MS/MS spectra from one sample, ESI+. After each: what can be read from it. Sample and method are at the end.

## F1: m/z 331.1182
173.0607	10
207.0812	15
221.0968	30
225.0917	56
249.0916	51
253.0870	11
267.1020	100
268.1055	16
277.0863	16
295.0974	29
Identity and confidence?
Likely formula C18H18O6 ([M+H]+, ion C18H19O6+). Confidence 1.00. It comes off at 225 s.
Peak formulas, by exact mass: 173.0607 C11H9O2+; 207.0812 C15H11O+; 221.0968 C16H13O+; 225.0917 C15H13O2+; 249.0916 C17H13O2+ loss of CH6O4; 253.0870 C16H13O3+ loss of C2H6O3; 267.1020 C17H15O3+ loss of CH2O2 + H2O; 277.0863 C18H13O3+ loss of 3 H2O; 295.0974 C18H15O4+ loss of 2 H2O

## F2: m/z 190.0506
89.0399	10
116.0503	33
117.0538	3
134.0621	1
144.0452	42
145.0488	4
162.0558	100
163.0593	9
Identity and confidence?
Putatively Kynurenic acid (C10H7NO3, [M+H]+): O=C(O)c1cc(=O)c2ccccc2[nH]1 The spectrum does not separate it from 1-oxo-1,2-dihydroisoquinoline-3-carboxylic acid (O=C(O)c1cc2ccccc2c(=O)[nH]1). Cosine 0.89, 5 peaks. It comes off at 97 s.
Peak formulas, by exact mass: 89.0399 C7H5+; 116.0503 C8H6N+ loss of C2H2O3; 134.0621 C8H8NO+ loss of C2O2; 144.0452 C9H6NO+ loss of CH2O2; 162.0558 C9H8NO2+ loss of CO

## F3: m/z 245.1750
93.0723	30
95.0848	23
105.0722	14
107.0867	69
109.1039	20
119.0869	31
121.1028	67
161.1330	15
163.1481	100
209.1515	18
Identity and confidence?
Likely formula C13H24O4 ([M+H]+, ion C13H25O4+). Confidence 0.93. It comes off at 205 s.
Peak formulas, by exact mass: 93.0723 C7H9+; 95.0848 C7H11+; 105.0722 C8H9+; 107.0867 C8H11+; 119.0869 C9H11+; 121.1028 C9H13+; 161.1330 C12H17+ loss of CH8O4; 163.1481 C12H19+ loss of CH6O4

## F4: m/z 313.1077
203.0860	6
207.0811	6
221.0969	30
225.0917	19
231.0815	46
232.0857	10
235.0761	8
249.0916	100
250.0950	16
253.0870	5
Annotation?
Likely formula C18H16O5 ([M+H]+, ion C18H17O5+). Confidence 0.97. It comes off at 219 s.
Peak formulas, by exact mass: 203.0860 C16H11+; 207.0811 C15H11O+; 221.0969 C16H13O+ loss of C2H4O4; 225.0917 C15H13O2+ loss of C3H4O3; 231.0815 C17H11O+ loss of CH6O4; 235.0761 C16H11O2+ loss of C2H6O3; 249.0916 C17H13O2+ loss of CH2O2 + H2O; 253.0870 C16H13O3+ loss of C2H4O2

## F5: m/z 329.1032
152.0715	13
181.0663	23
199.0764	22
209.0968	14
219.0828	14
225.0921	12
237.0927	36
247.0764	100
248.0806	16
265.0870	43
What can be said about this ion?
Likely formula C18H16O6 ([M+H]+, ion C18H17O6+). Confidence 0.92. It comes off at 202 s.
Peak formulas, by exact mass: 181.0663 C13H9O+; 199.0764 C13H11O2+; 209.0968 C15H13O+; 219.0828 C16H11O+; 225.0921 C15H13O2+; 237.0927 C16H13O2+ loss of C2H4O4; 247.0764 C17H11O2+ loss of CH6O4; 265.0870 C17H13O3+ loss of CH2O2 + H2O

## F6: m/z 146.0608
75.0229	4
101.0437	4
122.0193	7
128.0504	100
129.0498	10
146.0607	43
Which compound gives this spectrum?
Composition C9H8NO+; not identified further. Confidence 1.00. It comes off at 183 s.
Peak formulas, by exact mass: 128.0504 C9H6N+ loss of H2O; 146.0607 C9H8NO+ precursor

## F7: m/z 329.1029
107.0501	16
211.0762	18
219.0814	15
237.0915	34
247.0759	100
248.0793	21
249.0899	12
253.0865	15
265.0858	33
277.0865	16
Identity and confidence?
Likely formula C18H16O6 ([M+H]+, ion C18H17O6+). Confidence 0.90. It comes off at 211 s.
Peak formulas, by exact mass: 107.0501 C7H7O+; 211.0762 C14H11O2+; 219.0814 C16H11O+; 237.0915 C16H13O2+ loss of C2H4O4; 247.0759 C17H11O2+ loss of CH6O4; 249.0899 C17H13O2+ loss of CH4O4; 253.0865 C16H13O3+ loss of C2H4O3; 265.0858 C17H13O3+ loss of CH2O2 + H2O

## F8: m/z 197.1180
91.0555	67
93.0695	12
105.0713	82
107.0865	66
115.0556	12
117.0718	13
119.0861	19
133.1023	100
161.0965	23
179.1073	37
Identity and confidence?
[M+H]+ of Loliolide (C11H16O3); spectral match. CC1(C)CC(O)CC2(C)OC(=O)C=C12. It comes off at 201 s.
Peak formulas, by exact mass: 91.0555 C7H7+; 93.0695 C7H9+; 105.0713 C8H9+ loss of C3H8O3; 107.0865 C8H11+ loss of C3H6O3; 115.0556 C9H7+ loss of C2H10O3; 117.0718 C9H9+ loss of C2H8O3; 119.0861 C9H11+ loss of C2H6O3; 133.1023 C10H13+ loss of CH2O2 + H2O; 161.0965 C11H13O+ loss of 2 H2O; 179.1073 C11H15O2+ loss of H2O

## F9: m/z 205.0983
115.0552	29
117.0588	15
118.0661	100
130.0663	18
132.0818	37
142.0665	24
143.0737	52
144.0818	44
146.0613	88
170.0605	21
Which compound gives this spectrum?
Neutral formula C11H12N2O2 ([M+H]+); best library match Tryptophan, SMILES NC(Cc1c[nH]c2ccccc12)C(=O)O. It comes off at 63 s.
Peak formulas, by exact mass: 115.0552 C9H7+ loss of C2H6N2O2; 118.0661 C8H8N+ loss of C3H5NO2; 130.0663 C9H8N+ indolylmethyl (quinolinium); 132.0818 C9H10N+ loss of C2H3NO2; 142.0665 C10H8N+ loss of CH5NO2; 144.0818 C10H10N+ loss of CH3NO2; 146.0613 C9H8NO+ loss of C2H5NO; 170.0605 C11H8NO+ loss of H2O + NH3

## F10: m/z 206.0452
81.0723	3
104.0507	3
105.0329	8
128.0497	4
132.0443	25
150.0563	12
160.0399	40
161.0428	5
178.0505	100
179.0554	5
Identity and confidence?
[M+H]+ of xanthurenic acid (C10H7NO4); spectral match. O=C(O)c1cc(O)c2cccc(O)c2n1. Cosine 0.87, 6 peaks. It comes off at 55 s.
Peak formulas, by exact mass: 104.0507 C7H6N+; 132.0443 C8H6NO+ loss of C2H2O3; 160.0399 C9H6NO2+ loss of CH2O2; 178.0505 C9H8NO3+ loss of CO

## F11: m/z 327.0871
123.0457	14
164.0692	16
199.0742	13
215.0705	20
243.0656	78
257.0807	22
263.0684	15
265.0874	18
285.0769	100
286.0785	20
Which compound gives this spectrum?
Composition C18H15O6+; not identified further. Confidence 0.99. It comes off at 191 s.
Peak formulas, by exact mass: 215.0705 C13H11O3+; 243.0656 C14H11O4+ loss of C4H4O2; 257.0807 C15H13O4+ loss of C3H2O2; 265.0874 C17H13O3+ loss of CH2O3; 285.0769 C16H13O5+ loss of C2H2O

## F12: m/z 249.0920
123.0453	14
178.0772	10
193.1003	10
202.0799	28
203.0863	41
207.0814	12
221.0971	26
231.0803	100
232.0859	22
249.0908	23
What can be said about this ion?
Composition C17H13O2+; not identified further. Confidence 1.00. It comes off at 221 s.
Peak formulas, by exact mass: 193.1003 C15H13+ loss of C2O2; 203.0863 C16H11+ loss of CH2O2; 207.0814 C15H11O+ loss of C2H2O; 221.0971 C16H13O+ loss of CO; 231.0803 C17H11O+ loss of H2O; 249.0908 C17H13O2+ precursor

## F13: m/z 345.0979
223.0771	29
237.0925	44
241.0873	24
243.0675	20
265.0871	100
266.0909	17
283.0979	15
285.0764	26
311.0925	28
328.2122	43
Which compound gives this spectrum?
Composition C18H17O7+; not identified further. Another ion of the same compound would help confirm this. Confidence 0.91. It comes off at 191 s.
Peak formulas, by exact mass: 223.0771 C15H11O2+; 237.0925 C16H13O2+; 241.0873 C15H13O3+; 243.0675 C14H11O4+; 265.0871 C17H13O3+ loss of CH4O4; 283.0979 C17H15O4+ loss of CH2O3; 285.0764 C16H13O5+ loss of C2H4O2

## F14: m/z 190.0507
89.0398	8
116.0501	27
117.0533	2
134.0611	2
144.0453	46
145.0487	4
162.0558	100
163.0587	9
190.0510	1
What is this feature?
[M+H]+ of Kynurenic acid (C10H7NO3); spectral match. O=C(O)c1cc(=O)c2ccccc2[nH]1 The spectrum does not separate it from 1-oxo-1,2-dihydroisoquinoline-3-carboxylic acid (O=C(O)c1cc2ccccc2c(=O)[nH]1). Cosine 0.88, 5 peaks. It comes off at 94 s.
Peak formulas, by exact mass: 89.0398 C7H5+; 116.0501 C8H6N+ loss of C2H2O3; 134.0611 C8H8NO+ loss of C2O2; 144.0453 C9H6NO+ loss of CH2O2; 162.0558 C9H8NO2+ loss of CO; 190.0510 C10H8NO3+ precursor

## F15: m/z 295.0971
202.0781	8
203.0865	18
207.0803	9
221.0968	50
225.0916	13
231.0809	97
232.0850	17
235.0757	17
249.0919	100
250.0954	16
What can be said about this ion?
Composition C18H15O4+; not identified further. Confidence 1.00. It comes off at 219 s.
Peak formulas, by exact mass: 203.0865 C16H11+ loss of C2H4O4; 207.0803 C15H11O+ loss of C3H4O3; 221.0968 C16H13O+ loss of C2H2O3; 225.0916 C15H13O2+ loss of C3H2O2; 231.0809 C17H11O+ loss of CH2O2 + H2O; 235.0757 C16H11O2+ loss of C2H4O2; 249.0919 C17H13O2+ loss of CH2O2

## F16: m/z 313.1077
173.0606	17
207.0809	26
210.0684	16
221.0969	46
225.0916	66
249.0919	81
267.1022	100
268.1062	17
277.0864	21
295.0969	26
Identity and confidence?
Composition C18H17O5+; not identified further. Confidence 1.00. It comes off at 225 s.
Peak formulas, by exact mass: 173.0606 C11H9O2+; 207.0809 C15H11O+; 221.0969 C16H13O+ loss of C2H4O4; 225.0916 C15H13O2+ loss of C3H4O3; 249.0919 C17H13O2+ loss of CH2O2 + H2O; 267.1022 C17H15O3+ loss of CH2O2; 277.0864 C18H13O3+ loss of 2 H2O; 295.0969 C18H15O4+ loss of H2O

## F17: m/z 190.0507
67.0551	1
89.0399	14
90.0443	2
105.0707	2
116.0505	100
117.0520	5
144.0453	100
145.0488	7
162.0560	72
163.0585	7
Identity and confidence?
Neutral formula C10H7NO3 ([M+H]+); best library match Kynurenic acid, SMILES O=C(O)c1cc(=O)c2ccccc2[nH]1. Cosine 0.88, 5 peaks. It comes off at 206 s.
Peak formulas, by exact mass: 89.0399 C7H5+; 116.0505 C8H6N+ loss of C2H2O3; 144.0453 C9H6NO+ loss of CH2O2; 162.0560 C9H8NO2+ loss of CO

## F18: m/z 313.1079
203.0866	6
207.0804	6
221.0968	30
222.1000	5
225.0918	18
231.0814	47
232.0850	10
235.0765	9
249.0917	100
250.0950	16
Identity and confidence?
Likely formula C18H16O5 ([M+H]+, ion C18H17O5+). Confidence 0.97. It comes off at 220 s.
Peak formulas, by exact mass: 203.0866 C16H11+; 207.0804 C15H11O+; 221.0968 C16H13O+ loss of C2H4O4; 225.0918 C15H13O2+ loss of C3H4O3; 231.0814 C17H11O+ loss of CH6O4; 235.0765 C16H11O2+ loss of C2H6O3; 249.0917 C17H13O2+ loss of CH2O2 + H2O

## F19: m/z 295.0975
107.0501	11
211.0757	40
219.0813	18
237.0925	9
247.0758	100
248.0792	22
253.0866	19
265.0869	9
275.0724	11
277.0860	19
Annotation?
Composition C18H15O4+; not identified further. Confidence 0.99. It comes off at 211 s.
Peak formulas, by exact mass: 107.0501 C7H7O+; 211.0757 C14H11O2+ loss of C4H4O2; 219.0813 C16H11O+ loss of C2H4O3; 237.0925 C16H13O2+ loss of C2H2O2; 247.0758 C17H11O2+ loss of CH4O2; 253.0866 C16H13O3+ loss of C2H2O; 265.0869 C17H13O3+ loss of CH2O; 277.0860 C18H13O3+ loss of H2O

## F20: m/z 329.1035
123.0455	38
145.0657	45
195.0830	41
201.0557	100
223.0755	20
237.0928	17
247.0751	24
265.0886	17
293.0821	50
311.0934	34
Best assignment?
Likely formula C18H16O6 ([M+H]+, ion C18H17O6+). Confidence 0.93. It comes off at 154 s.
Peak formulas, by exact mass: 145.0657 C10H9O+; 195.0830 C14H11O+; 201.0557 C12H9O3+; 223.0755 C15H11O2+; 237.0928 C16H13O2+ loss of C2H4O4; 247.0751 C17H11O2+ loss of CH6O4; 265.0886 C17H13O3+ loss of CH2O2 + H2O; 293.0821 C18H13O4+ loss of 2 H2O; 311.0934 C18H15O5+ loss of H2O

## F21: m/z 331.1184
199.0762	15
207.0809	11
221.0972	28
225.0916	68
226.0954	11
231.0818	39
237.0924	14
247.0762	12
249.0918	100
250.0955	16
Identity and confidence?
Likely formula C18H18O6 ([M+H]+, ion C18H19O6+). Confidence 0.96. It comes off at 220 s.
Peak formulas, by exact mass: 199.0762 C13H11O2+; 207.0809 C15H11O+; 221.0972 C16H13O+; 225.0916 C15H13O2+; 231.0818 C17H11O+; 237.0924 C16H13O2+ loss of C2H6O4; 247.0762 C17H11O2+ loss of CH8O4; 249.0918 C17H13O2+ loss of CH6O4

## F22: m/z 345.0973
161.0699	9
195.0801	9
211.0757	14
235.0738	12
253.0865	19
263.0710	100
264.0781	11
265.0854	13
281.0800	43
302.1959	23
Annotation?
Likely formula C18H16O7 ([M+H]+, ion C18H17O7+). Confidence 0.94. It comes off at 182 s.
Peak formulas, by exact mass: 195.0801 C14H11O+; 211.0757 C14H11O2+; 253.0865 C16H13O3+ loss of C2H4O4; 263.0710 C17H11O3+ loss of CH6O4; 265.0854 C17H13O3+ loss of CH4O4; 281.0800 C17H13O4+ loss of CH2O2 + H2O

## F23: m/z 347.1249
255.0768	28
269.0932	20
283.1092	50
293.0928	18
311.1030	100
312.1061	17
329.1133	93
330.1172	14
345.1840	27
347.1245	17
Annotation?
Likely formula C17H18N2O6 ([M+H]+, ion C17H19N2O6+). Confidence 0.94. It comes off at 207 s.
Peak formulas, by exact mass: 255.0768 C14H11N2O3+ loss of C3H8O3; 269.0932 C15H13N2O3+ loss of C2H6O3; 283.1092 C16H15N2O3+ loss of CH2O2 + H2O; 293.0928 C17H13N2O3+ loss of 3 H2O; 311.1030 C17H15N2O4+ loss of 2 H2O; 329.1133 C17H17N2O5+ loss of H2O; 347.1245 C17H19N2O6+ precursor

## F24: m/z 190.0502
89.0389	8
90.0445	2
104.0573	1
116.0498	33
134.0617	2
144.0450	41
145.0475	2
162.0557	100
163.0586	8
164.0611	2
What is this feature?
Putatively Kynurenic acid (C10H7NO3, [M+H]+): O=C(O)c1cc(=O)c2ccccc2[nH]1 Ambiguous: 1-oxo-1,2-dihydroisoquinoline-3-carboxylic acid (O=C(O)c1cc2ccccc2c(=O)[nH]1) fits too. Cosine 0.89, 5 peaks. It comes off at 93 s.
Peak formulas, by exact mass: 89.0389 C7H5+; 116.0498 C8H6N+ loss of C2H2O3; 134.0617 C8H8NO+ loss of C2O2; 144.0450 C9H6NO+ loss of CH2O2; 162.0557 C9H8NO2+ loss of CO

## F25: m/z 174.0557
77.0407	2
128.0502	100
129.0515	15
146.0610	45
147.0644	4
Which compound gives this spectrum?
Composition C10H8NO2+; not identified further. Confidence 1.00. It comes off at 84 s.
Possible structures for C10H9NO3 [M+H-H2O]+ (probability): 30% (2-oxo-2,3-dihydro-1H-indol-3-yl)acetic acid, O=C(O)CC1C(O)=Nc2ccccc21; 70% something else
Peak formulas, by exact mass: 128.0502 C9H6N+ loss of CH2O2; 146.0610 C9H8NO+ loss of CO

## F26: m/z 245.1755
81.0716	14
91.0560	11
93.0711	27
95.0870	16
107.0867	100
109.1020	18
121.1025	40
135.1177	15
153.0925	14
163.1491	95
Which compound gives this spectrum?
Likely formula C13H24O4 ([M+H]+, ion C13H25O4+). Class: Prenol lipids. Confidence 0.95. It comes off at 194 s.
Peak formulas, by exact mass: 81.0716 C6H9+; 91.0560 C7H7+; 93.0711 C7H9+; 95.0870 C7H11+; 107.0867 C8H11+; 109.1020 C8H13+; 121.1025 C9H13+; 135.1177 C10H15+; 163.1491 C12H19+ loss of CH6O4

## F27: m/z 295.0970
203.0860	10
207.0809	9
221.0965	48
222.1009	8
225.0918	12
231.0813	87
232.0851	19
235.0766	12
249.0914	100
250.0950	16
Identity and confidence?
Composition C18H15O4+; not identified further. Confidence 1.00. It comes off at 218 s.
Peak formulas, by exact mass: 203.0860 C16H11+ loss of C2H4O4; 207.0809 C15H11O+ loss of C3H4O3; 221.0965 C16H13O+ loss of C2H2O3; 225.0918 C15H13O2+ loss of C3H2O2; 231.0813 C17H11O+ loss of CH2O2 + H2O; 235.0766 C16H11O2+ loss of C2H4O2; 249.0914 C17H13O2+ loss of CH2O2

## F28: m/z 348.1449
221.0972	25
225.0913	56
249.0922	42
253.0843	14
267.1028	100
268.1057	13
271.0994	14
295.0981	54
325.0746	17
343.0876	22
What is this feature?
Likely formula C18H18O6 ([M+NH4]+, ion C18H22NO6+). Confidence 0.98. It comes off at 226 s.
Peak formulas, by exact mass: 221.0972 C16H13O+; 225.0913 C15H13O2+; 249.0922 C17H13O2+ loss of CH9NO4; 267.1028 C17H15O3+ loss of CH7NO3; 271.0994 C16H15O4+ loss of C2H7NO2; 295.0981 C18H15O4+ loss of 2 H2O + NH3

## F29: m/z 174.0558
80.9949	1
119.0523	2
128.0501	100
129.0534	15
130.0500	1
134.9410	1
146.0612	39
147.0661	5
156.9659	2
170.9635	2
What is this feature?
Composition C10H8NO2+; not identified further. Class: Indoles and derivatives. Confidence 1.00. It comes off at 83 s.
Possible structures for C10H9NO3 [M+H-H2O]+ (probability): 30% (2-oxo-2,3-dihydro-1H-indol-3-yl)acetic acid, O=C(O)CC1C(O)=Nc2ccccc21; 70% something else
Peak formulas, by exact mass: 128.0501 C9H6N+ loss of CH2O2; 146.0612 C9H8NO+ loss of CO

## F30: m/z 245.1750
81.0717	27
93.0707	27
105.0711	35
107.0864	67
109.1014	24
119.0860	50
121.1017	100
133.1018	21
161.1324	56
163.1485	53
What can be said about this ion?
Likely formula C13H24O4 ([M+H]+, ion C13H25O4+). Confidence 0.92. It comes off at 202 s.
Peak formulas, by exact mass: 81.0717 C6H9+; 93.0707 C7H9+; 105.0711 C8H9+; 107.0864 C8H11+; 109.1014 C8H13+; 119.0860 C9H11+; 121.1017 C9H13+; 133.1018 C10H13+; 161.1324 C12H17+ loss of CH8O4; 163.1485 C12H19+ loss of CH6O4

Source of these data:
Organism: Ceratotherium simum simum
Acquired on: maXis
Study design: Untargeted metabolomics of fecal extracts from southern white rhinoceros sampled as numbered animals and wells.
Material: feces
Extract: methanol
Method: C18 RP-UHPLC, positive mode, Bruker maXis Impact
Dataset: SD Zoo - TheWilds - Maxis
